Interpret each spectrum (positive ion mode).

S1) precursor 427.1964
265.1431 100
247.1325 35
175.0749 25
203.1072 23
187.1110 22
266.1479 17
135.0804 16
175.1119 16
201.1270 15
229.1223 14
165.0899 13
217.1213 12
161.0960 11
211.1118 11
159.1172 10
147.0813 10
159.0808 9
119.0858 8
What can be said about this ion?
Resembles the [M+H]+ spectrum of a known compound (CC(C=CC1(O)C2(C)COC1(C)CC(OC1OC(CO)C(O)C(O)C1O)C2)=CC(=O)O, m/z 445.2068); the precursor differs by -H2O. (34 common, 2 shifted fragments) Ion formula C21H31O9+. Most simply water lost: an anhydro form, or an in-source dehydration ion of the same compound, position undetermined. The formula is firmer than the structure. RT = 2.0 min.
Peak assignments: m/z 265.1431 C15H21O4+ | m/z 247.1325 C15H19O3+ | m/z 229.1223 C15H17O2+ | m/z 211.1118 C15H15O+ | m/z 201.1270 C14H17O+ | m/z 187.1110 C13H15O+ | m/z 175.0749 C11H11O2+ | m/z 161.0960 C11H13O+ | m/z 159.1172 C12H15+ | m/z 159.0808 C11H11O+ | m/z 147.0813 C10H11O+ | m/z 135.0804 C9H11O+ | m/z 119.0858 C9H11+

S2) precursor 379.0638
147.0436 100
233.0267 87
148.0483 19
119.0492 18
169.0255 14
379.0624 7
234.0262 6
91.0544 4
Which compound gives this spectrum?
[M+Na]+ of C15H16O10: Coumaroyl + C6H9O8, O=C(C=Cc1ccc(O)cc1)OC(C(=O)O)C(O)C(O)C(O)C(=O)O, or an isomer much like it. (p = 0.91). RT = 1.7 min.
Peak assignments: m/z 379.0624 C15H16NaO10+ precursor | m/z 233.0267 C6H10NaO8+ | m/z 169.0255 C9H6NaO2+ | m/z 147.0436 C9H7O2+ | m/z 119.0492 C8H7O+ | m/z 91.0544 C7H7+
Possible structures for C15H16O10 [M+Na]+ (probability): Coumaroyl + C6H9O8, O=C(C=Cc1ccc(O)cc1)OC(C(=O)O)C(O)C(O)C(O)C(=O)O: 44% | none of these: 56%

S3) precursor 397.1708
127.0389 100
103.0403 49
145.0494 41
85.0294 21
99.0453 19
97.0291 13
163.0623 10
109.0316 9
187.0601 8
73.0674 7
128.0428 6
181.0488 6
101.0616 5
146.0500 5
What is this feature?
Likely formula C16H28O11 ([M+H]+, ion C16H29O11+). This ion alone may not settle the call. (p = 0.91). RT = 2.4 min.
Peak assignments: m/z 187.0601 C8H11O5+ | m/z 181.0488 C9H9O4+ | m/z 145.0494 C6H9O4+ | m/z 127.0389 C6H7O3+ | m/z 97.0291 C5H5O2+ | m/z 85.0294 C4H5O2+

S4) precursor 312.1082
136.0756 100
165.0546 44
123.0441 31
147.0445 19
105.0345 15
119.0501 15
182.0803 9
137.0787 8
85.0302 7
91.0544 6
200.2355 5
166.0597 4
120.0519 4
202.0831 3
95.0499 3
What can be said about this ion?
Likely formula C14H17NO7 ([M+H]+, ion C14H18NO7+). Class: Carboxylic acids and derivatives. (p = 0.96). RT = 1.1 min.
Peak assignments: m/z 182.0803 C9H12NO3+ | m/z 165.0546 C9H9O3+ | m/z 147.0445 C9H7O2+ | m/z 136.0756 C8H10NO+ | m/z 123.0441 C7H7O2+ | m/z 119.0501 C8H7O+ | m/z 105.0345 C7H5O+ | m/z 91.0544 C7H7+
Possible structures for C14H17NO7 [M+H]+ (probability): O=C(CCC(O)C(=O)O)NC(Cc1ccc(O)cc1)C(=O)O (in silico): 15% | none of these: 85%

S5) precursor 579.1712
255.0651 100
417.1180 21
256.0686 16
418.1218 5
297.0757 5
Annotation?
Likely formula C27H30O14 ([M+H]+, ion C27H31O14+). (p = 0.95). RT = 2.9 min.
Peak assignments: m/z 417.1180 C21H21O9+ | m/z 297.0757 C17H13O5+ | m/z 255.0651 C15H11O4+

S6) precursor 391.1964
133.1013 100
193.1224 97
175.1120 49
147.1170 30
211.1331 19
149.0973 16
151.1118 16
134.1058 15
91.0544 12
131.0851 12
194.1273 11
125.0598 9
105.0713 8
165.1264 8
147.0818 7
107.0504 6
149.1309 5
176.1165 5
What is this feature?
Likely formula C18H30O9 ([M+H]+, ion C18H31O9+). (p = 0.95). RT = 3.0 min.
Peak assignments: m/z 211.1331 C12H19O3+ | m/z 193.1224 C12H17O2+ | m/z 175.1120 C12H15O+ | m/z 151.1118 C10H15O+ | m/z 147.1170 C11H15+ | m/z 133.1013 C10H13+ | m/z 131.0851 C10H11+ | m/z 125.0598 C7H9O2+ | m/z 91.0544 C7H7+

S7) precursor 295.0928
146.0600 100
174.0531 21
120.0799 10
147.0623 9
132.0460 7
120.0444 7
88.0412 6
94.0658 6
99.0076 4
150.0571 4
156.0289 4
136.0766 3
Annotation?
Likely formula C13H14N2O6 ([M+H]+, ion C13H15N2O6+). (p = 0.99). RT = 2.9 min.
Peak assignments: m/z 146.0600 C9H8NO+ | m/z 120.0799 C8H10N+ | m/z 120.0444 C7H6NO+ | m/z 99.0076 C4H3O3+ | m/z 94.0658 C6H8N+
Possible structures for C13H14N2O6 [M+H]+ (probability): Nc1ccccc1C(=O)CC(NC(=O)CC(=O)O)C(=O)O (in silico): 17% | none of these: 83%

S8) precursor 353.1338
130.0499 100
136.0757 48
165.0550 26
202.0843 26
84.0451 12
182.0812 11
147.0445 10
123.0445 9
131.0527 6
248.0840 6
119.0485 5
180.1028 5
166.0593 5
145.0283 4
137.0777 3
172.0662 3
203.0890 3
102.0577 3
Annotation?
Likely formula C16H20N2O7 ([M+H]+, ion C16H21N2O7+). (p = 0.97). RT = 1.4 min.
Peak assignments: m/z 182.0812 C9H12NO3+ | m/z 180.1028 C10H14NO2+ | m/z 165.0550 C9H9O3+ | m/z 147.0445 C9H7O2+ | m/z 145.0283 C9H5O2+ | m/z 136.0757 C8H10NO+ | m/z 130.0499 C5H8NO3+ | m/z 123.0445 C7H7O2+ | m/z 119.0485 C8H7O+ | m/z 84.0451 C4H6NO+
Possible structures for C16H20N2O7 [M+H]+ (probability): CC(=O)NC(CCC(=O)NC(Cc1ccc(O)cc1)C(=O)O)C(=O)O (in silico): 21% | none of these: 79%

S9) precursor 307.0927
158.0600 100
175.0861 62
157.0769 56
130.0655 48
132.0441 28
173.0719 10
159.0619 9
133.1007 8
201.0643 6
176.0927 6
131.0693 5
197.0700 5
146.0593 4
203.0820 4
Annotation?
Likely formula C14H14N2O6 ([M+H]+, ion C14H15N2O6+). (p = 0.95). RT = 2.2 min.
Peak assignments: m/z 197.0700 C12H9N2O+ | m/z 175.0861 C10H11N2O+ | m/z 173.0719 C10H9N2O+ | m/z 158.0600 C10H8NO+ | m/z 157.0769 C10H9N2+ | m/z 146.0593 C9H8NO+ | m/z 133.1007 C10H13+ | m/z 132.0441 C8H6NO+ | m/z 130.0655 C9H8N+

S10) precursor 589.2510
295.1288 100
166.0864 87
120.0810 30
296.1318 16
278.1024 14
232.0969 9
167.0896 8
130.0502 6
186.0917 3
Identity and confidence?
The ion is C28H37N4O10+. (p = 1.00). RT = 1.5 min.
Peak assignments: m/z 295.1288 C14H19N2O5+ | m/z 278.1024 C14H16NO5+ | m/z 232.0969 C13H14NO3+ | m/z 166.0864 C9H12NO2+ | m/z 130.0502 C5H8NO3+ | m/z 120.0810 C8H10N+

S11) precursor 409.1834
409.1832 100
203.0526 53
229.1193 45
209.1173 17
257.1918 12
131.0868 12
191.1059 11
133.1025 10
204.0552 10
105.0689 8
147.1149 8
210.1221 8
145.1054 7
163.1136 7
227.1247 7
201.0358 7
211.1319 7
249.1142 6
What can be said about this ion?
The ion is C19H30NaO8+. (p = 0.96). RT = 3.2 min.
Peak assignments: m/z 409.1832 C19H30NaO8+ precursor | m/z 229.1193 C13H18NaO2+ | m/z 227.1247 C10H20NaO4+ | m/z 209.1173 C12H17O3+ | m/z 203.0526 C6H12NaO6+ | m/z 191.1059 C12H15O2+ | m/z 105.0689 C8H9+
Possible structures for C19H30O8 [M+Na]+ (probability): Citroside A, CC(=O)C=C=C1C(C)(C)CC(O)CC1(C)OC1OC(CO)C(O)C(O)C1O: 21% | none of these: 79%

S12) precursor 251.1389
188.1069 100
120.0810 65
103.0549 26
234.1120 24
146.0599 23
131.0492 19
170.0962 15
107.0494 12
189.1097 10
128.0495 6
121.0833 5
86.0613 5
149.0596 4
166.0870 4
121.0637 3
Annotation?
Likely formula C13H18N2O3 ([M+H]+, ion C13H19N2O3+). Class: Carboxylic acids and derivatives. (p = 0.93). RT = 1.5 min.
Peak assignments: m/z 234.1120 C13H16NO3+ (loss of NH3) | m/z 188.1069 C12H14NO+ (loss of CH5NO2) | m/z 170.0962 C12H12N+ (loss of CH7NO3) | m/z 149.0596 C9H9O2+ | m/z 146.0599 C9H8NO+ | m/z 131.0492 C9H7O+ | m/z 128.0495 C9H6N+ | m/z 120.0810 C8H10N+ | m/z 107.0494 C7H7O+ | m/z 103.0549 C8H7+
Possible structures (probability): 2-(4-aminobutanoylamino)-3-phenylpropanoic acid, NCCCC(=O)NC(Cc1ccccc1)C(=O)O as [M+H]+ (in silico): 22% | 2-(but-3-enoylamino)-3-phenylpropanoic acid, C=CCC(=O)NC(Cc1ccccc1)C(=O)O as [M+NH4]+: 5% | none of these: 73%

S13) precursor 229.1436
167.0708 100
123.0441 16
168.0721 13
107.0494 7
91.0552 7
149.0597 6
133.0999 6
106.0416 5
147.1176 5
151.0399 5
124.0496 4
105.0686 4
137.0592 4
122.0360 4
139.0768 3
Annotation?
Likely formula C12H20O4 ([M+H]+, ion C12H21O4+). (p = 0.95). RT = 3.0 min.
Peak assignments: m/z 167.0708 C9H11O3+ (loss of C3H10O) | m/z 149.0597 C9H9O2+ (loss of C3H12O2) | m/z 147.1176 C11H15+ (loss of CH6O4) | m/z 123.0441 C7H7O2+ | m/z 107.0494 C7H7O+ | m/z 91.0552 C7H7+

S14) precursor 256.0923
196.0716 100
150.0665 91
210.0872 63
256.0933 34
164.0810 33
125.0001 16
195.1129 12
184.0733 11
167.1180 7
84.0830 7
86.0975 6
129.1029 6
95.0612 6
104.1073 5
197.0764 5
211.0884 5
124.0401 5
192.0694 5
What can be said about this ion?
Likely formula C10H13N3O5 ([M+H]+, ion C10H14N3O5+). (p = 0.95). RT = 0.4 min.
Peak assignments: m/z 256.0933 C10H14N3O5+ precursor | m/z 210.0872 C9H12N3O3+ (loss of CH2O2) | m/z 196.0716 C8H10N3O3+ (loss of C2H4O2) | m/z 184.0733 C9H12O4+• | m/z 164.0810 C8H10N3O+ (loss of C2H4O4) | m/z 150.0665 C7H8N3O+ | m/z 124.0401 C6H6NO2+ | m/z 95.0612 C5H7N2+

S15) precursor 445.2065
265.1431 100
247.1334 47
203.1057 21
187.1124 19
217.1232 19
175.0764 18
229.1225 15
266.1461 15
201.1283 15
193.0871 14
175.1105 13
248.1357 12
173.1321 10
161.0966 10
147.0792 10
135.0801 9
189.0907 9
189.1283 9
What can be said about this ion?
C21H32O10, [M+H]+: C1(O)C(CO)OC(OC2CC3(C)COC(C)(C2)C3(O)C=CC(C)=CC(=O)O)C(O)C1O or an isomer (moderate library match). RT = 1.9 min.
Peak assignments: m/z 265.1431 C15H21O4+ | m/z 247.1334 C15H19O3+ | m/z 229.1225 C15H17O2+ | m/z 217.1232 C14H17O2+ | m/z 201.1283 C14H17O+ | m/z 189.0907 C12H13O2+ | m/z 187.1124 C13H15O+ | m/z 173.1321 C13H17+ | m/z 161.0966 C11H13O+ | m/z 135.0801 C9H11O+

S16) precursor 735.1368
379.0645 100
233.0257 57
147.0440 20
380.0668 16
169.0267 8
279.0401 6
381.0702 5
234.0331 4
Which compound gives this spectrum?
The ion is C30H32NaO20+. (p = 0.98). RT = 1.8 min.
Peak assignments: m/z 379.0645 C15H16NaO10+ | m/z 169.0267 C9H6NaO2+ | m/z 147.0440 C9H7O2+

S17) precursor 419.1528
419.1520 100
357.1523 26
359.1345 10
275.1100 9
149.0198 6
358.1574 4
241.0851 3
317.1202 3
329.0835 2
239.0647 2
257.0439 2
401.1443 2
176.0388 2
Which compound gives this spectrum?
Likely formula C16H28O11 ([M+Na]+, ion C16H28NaO11+). (p = 0.95). RT = 2.5 min.
Peak assignments: m/z 419.1520 C16H28NaO11+ precursor | m/z 359.1345 C16H23O9+ (loss of H5NaO2) | m/z 357.1523 C15H26NaO8+ (loss of CH2O3) | m/z 329.0835 C12H18NaO9+ (loss of C4H10O2) | m/z 317.1202 C12H22NaO8+ | m/z 275.1100 C10H20NaO7+
Possible structures for C16H28O11 [M+Na]+ (probability): CC(O)C(C)OC1OC(COC(=O)CC(C)(O)CC(=O)O)C(O)C(O)C1O (in silico): 10% | none of these: 90%

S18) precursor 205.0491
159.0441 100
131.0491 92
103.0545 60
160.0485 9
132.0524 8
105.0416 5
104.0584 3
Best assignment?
Likely formula C11H8O4 ([M+H]+, ion C11H9O4+). (p = 0.98). RT = 2.8 min.
Peak assignments: m/z 159.0441 C10H7O2+ (loss of CH2O2) | m/z 131.0491 C9H7O+ (loss of C2H2O3) | m/z 103.0545 C8H7+
Possible structures for C11H8O4 [M+H]+ (probability): 2-(2-oxochromen-8-yl)acetic acid, O=C(O)Cc1cccc2ccc(=O)oc12: 35% | 2-(1-oxoisochromen-3-yl)acetic acid, O=C(O)Cc1cc2ccccc2c(=O)o1: 4% | Spirodilactone, O=C1CCC2(O1)OC(=O)c1ccccc12: 3% | none of these: 58%

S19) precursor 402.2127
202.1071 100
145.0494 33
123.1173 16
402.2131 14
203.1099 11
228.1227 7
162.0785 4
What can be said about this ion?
Likely formula C19H31NO8 ([M+H]+, ion C19H32NO8+). (p = 0.98). RT = 2.6 min.
Peak assignments: m/z 402.2131 C19H32NO8+ precursor | m/z 228.1227 C11H18NO4+ | m/z 202.1071 C9H16NO4+ | m/z 145.0494 C6H9O4+ | m/z 123.1173 C9H15+
Possible structures for C19H31NO8 [M+H]+ (probability): CC1(C)CC(OC(=O)CCC(=O)O)CC(C)(C)N1CCOC(=O)CCC(=O)O (in silico): 22% | none of these: 78%

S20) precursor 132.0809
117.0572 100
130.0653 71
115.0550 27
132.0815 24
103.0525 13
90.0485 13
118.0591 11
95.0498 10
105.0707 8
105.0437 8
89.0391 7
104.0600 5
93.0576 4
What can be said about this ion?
The ion is C9H10N+. May be an in-source fragment. (p = 1.00). RT = 1.0 min.
Peak assignments: m/z 132.0815 C9H10N+ precursor | m/z 117.0572 C8H7N+• | m/z 115.0550 C9H7+ (loss of NH3) | m/z 105.0707 C8H9+ (loss of HCN) | m/z 89.0391 C7H5+ (loss of C2H5N)

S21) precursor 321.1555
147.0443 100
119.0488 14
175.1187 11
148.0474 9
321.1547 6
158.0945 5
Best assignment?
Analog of Coumaroyl agmatine (NC(N)=NCCCCNC(=O)C=Cc1ccc(O)cc1); mass difference +43.9898, +CO2. 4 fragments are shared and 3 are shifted. Likely C15H20N4O4, observed as [M+H]+. Likely change: a carboxyl group added. RT = 1.5 min.
Peak assignments: m/z 321.1547 C15H21N4O4+ precursor | m/z 175.1187 C6H15N4O2+ | m/z 147.0443 C9H7O2+ | m/z 119.0488 C8H7O+

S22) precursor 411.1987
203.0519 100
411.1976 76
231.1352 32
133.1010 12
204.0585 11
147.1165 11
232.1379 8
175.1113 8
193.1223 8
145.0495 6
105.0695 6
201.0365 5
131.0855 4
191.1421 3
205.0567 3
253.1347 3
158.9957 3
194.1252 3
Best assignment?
The ion is C19H32NaO8+. (p = 0.97). RT = 3.1 min.
Peak assignments: m/z 411.1976 C19H32NaO8+ precursor | m/z 231.1352 C13H20NaO2+ | m/z 203.0519 C6H12NaO6+ | m/z 201.0365 C6H10NaO6+ | m/z 193.1223 C12H17O2+ | m/z 175.1113 C12H15O+ | m/z 147.1165 C11H15+ | m/z 145.0495 C6H9O4+ | m/z 133.1010 C10H13+ | m/z 131.0855 C10H11+ | m/z 105.0695 C8H9+
Possible structures for C19H32O8 [M+Na]+ (probability): Rehmaionoside C, CC(=O)C=CC1(O)C(C)(C)CCCC1(C)OC1OC(CO)C(O)C(O)C1O: 8% | icariside B5, CC1=CC(=O)CC(C)(C)C1(O)CCC(C)OC1OC(CO)C(O)C(O)C1O: 4% | none of these: 88%

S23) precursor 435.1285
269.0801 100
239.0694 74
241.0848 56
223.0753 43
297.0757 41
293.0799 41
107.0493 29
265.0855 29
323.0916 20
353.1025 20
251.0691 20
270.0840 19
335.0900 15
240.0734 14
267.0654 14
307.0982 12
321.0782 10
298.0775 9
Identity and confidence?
Likely formula C21H22O10 ([M+H]+, ion C21H23O10+). (p = 0.98). RT = 2.3 min.
Peak assignments: m/z 353.1025 C20H17O6+ (loss of CH6O4) | m/z 323.0916 C19H15O5+ | m/z 297.0757 C17H13O5+ | m/z 293.0799 C18H13O4+ | m/z 269.0801 C16H13O4+ | m/z 267.0654 C16H11O4+ | m/z 265.0855 C17H13O3+ | m/z 239.0694 C15H11O3+ | m/z 223.0753 C15H11O2+ | m/z 107.0493 C7H7O+
Possible structures for C21H22O10 [M+H]+ (probability): O=C1c2ccc(O)c(C3OC(CO)C(O)C(O)C3O)c2OC1(O)Cc1ccc(O)cc1: 24% | none of these: 76%

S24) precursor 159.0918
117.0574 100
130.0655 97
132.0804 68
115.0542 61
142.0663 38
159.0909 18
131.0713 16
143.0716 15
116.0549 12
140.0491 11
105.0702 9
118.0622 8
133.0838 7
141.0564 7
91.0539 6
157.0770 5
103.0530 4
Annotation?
The ion is C10H11N2+. Class: Indoles and derivatives. (p = 1.00). RT = 0.9 min.
Peak assignments: m/z 159.0909 C10H11N2+ precursor | m/z 132.0804 C9H10N+ (loss of HCN) | m/z 130.0655 C9H8N+ (loss of CH3N) | m/z 117.0574 C8H7N+• | m/z 115.0542 C9H7+ (loss of CH4N2) | m/z 105.0702 C8H9+ (loss of C2H2N2) | m/z 91.0539 C7H7+ (loss of C3H4N2)

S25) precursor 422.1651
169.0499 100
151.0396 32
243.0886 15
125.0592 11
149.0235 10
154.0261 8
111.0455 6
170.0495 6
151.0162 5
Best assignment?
Likely formula C17H24O11 ([M+NH4]+, ion C17H28NO11+). (p = 0.96). RT = 1.3 min.
Peak assignments: m/z 243.0886 C14H13NO3+• | m/z 169.0499 C8H9O4+ | m/z 151.0396 C8H7O3+ | m/z 149.0235 C8H5O3+ | m/z 125.0592 C7H9O2+
Possible structures for C17H24O11 [M+NH4]+ (probability): COc1cc(C(=O)OCC(O)CO)ccc1OC1OC(CO)C(O)C(O)C1O (in silico): 15% | COc1cc(C(=O)O)ccc1OC(CO)COC1OC(CO)C(O)C(O)C1O (in silico): 5% | none of these: 80%

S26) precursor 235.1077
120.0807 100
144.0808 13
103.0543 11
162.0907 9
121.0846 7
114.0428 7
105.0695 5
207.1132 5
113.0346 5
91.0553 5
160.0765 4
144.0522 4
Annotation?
Likely formula C12H14N2O3 ([M+H]+, ion C12H15N2O3+). Class: Carboxylic acids and derivatives. (p = 0.98). RT = 1.1 min.
Peak assignments: m/z 207.1132 C11H15N2O2+ (loss of CO) | m/z 162.0907 C10H12NO+ (loss of C2H3NO2) | m/z 160.0765 C10H10NO+ (loss of C2H5NO2) | m/z 144.0808 C10H10N+ (loss of C2H5NO3) | m/z 120.0807 C8H10N+ | m/z 113.0346 C4H5N2O2+ | m/z 105.0695 C8H9+ | m/z 103.0543 C8H7+
Possible structures for C12H14N2O3 [M+H]+ (probability): CYCLO(-PHE-SER), O=C1NC(Cc2ccccc2)C(=O)NC1CO: 43% | 6-benzyl-3-hydroxy-3-methylpiperazine-2,5-dione, CC1(O)NC(=O)C(Cc2ccccc2)NC1=O: 6% | NC(CO)C1=NC(Cc2ccccc2)C(=O)O1 (in silico): 3% | none of these: 48%

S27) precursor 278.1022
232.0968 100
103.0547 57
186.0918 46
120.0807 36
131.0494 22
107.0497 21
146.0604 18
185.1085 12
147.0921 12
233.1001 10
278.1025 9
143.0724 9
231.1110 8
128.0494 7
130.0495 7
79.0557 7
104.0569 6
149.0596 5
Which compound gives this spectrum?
The ion is C14H16NO5+. (p = 1.00). RT = 1.5 min.
Peak assignments: m/z 278.1025 C14H16NO5+ precursor | m/z 232.0968 C13H14NO3+ (loss of CH2O2) | m/z 186.0918 C12H12NO+ (loss of C2H4O4) | m/z 149.0596 C9H9O2+ | m/z 146.0604 C9H8NO+ | m/z 131.0494 C9H7O+ | m/z 130.0495 C5H8NO3+ | m/z 128.0494 C9H6N+ | m/z 120.0807 C8H10N+ | m/z 107.0497 C7H7O+ | m/z 103.0547 C8H7+

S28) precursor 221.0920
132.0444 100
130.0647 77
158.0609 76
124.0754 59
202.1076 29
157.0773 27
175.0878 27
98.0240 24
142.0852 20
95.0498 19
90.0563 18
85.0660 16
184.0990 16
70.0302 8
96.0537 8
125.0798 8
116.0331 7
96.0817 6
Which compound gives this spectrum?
The ion is C11H13N2O3+. (p = 0.96). RT = 0.6 min.
Peak assignments: m/z 158.0609 C10H8NO+ (loss of CH5NO2) | m/z 132.0444 C8H6NO+ (loss of C3H7NO2) | m/z 130.0647 C9H8N+ (loss of C2H5NO3) | m/z 124.0754 C7H10NO+ (loss of C4H3NO2) | m/z 98.0240 C4H4NO2+ | m/z 96.0817 C6H10N+ | m/z 95.0498 C6H7O+
Possible structures for C11H12N2O3 [M+H]+ (probability): 2-hydroxy-tryptophan, NC(Cc1c(O)[nH]c2ccccc12)C(=O)O: 18% | Oxindolylalanine, NC(CC1C(=O)Nc2ccccc21)C(=O)O: 13% | none of these: 69%

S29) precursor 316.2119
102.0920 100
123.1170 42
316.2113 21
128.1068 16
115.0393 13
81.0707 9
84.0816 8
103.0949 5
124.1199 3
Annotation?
Likely formula C16H29NO5 ([M+H]+, ion C16H30NO5+). (p = 0.91). RT = 2.6 min.
Peak assignments: m/z 316.2113 C16H30NO5+ precursor | m/z 128.1068 C7H14NO+ | m/z 123.1170 C9H15+ | m/z 115.0393 C5H7O3+ | m/z 102.0920 C5H12NO+ | m/z 84.0816 C5H10N+ | m/z 81.0707 C6H9+
Possible structures for C16H29NO5 [M+H]+ (probability): COC(=O)CCC(=O)OCCN1C(C)(C)CC(O)CC1(C)C: 11% | CC1(C)CC(OC(=O)CCCC(=O)O)CC(C)(C)N1CCO (in silico): 3% | COC(=O)CCC(=O)OC1CC(C)(C)N(CCO)C(C)(C)C1 (in silico): 3% | none of these: 83%

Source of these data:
Source given for the study: food metagenome
Instrument: maXis
Sample metadata: material: beverage; method: C18 reverse phase, positive ESI, maXis Impact HD; extract: ethanol-water
Title: GFOP - Food - Plate1-26;28
Tags: Food, Global FoodOmics, GFOP, Beverage
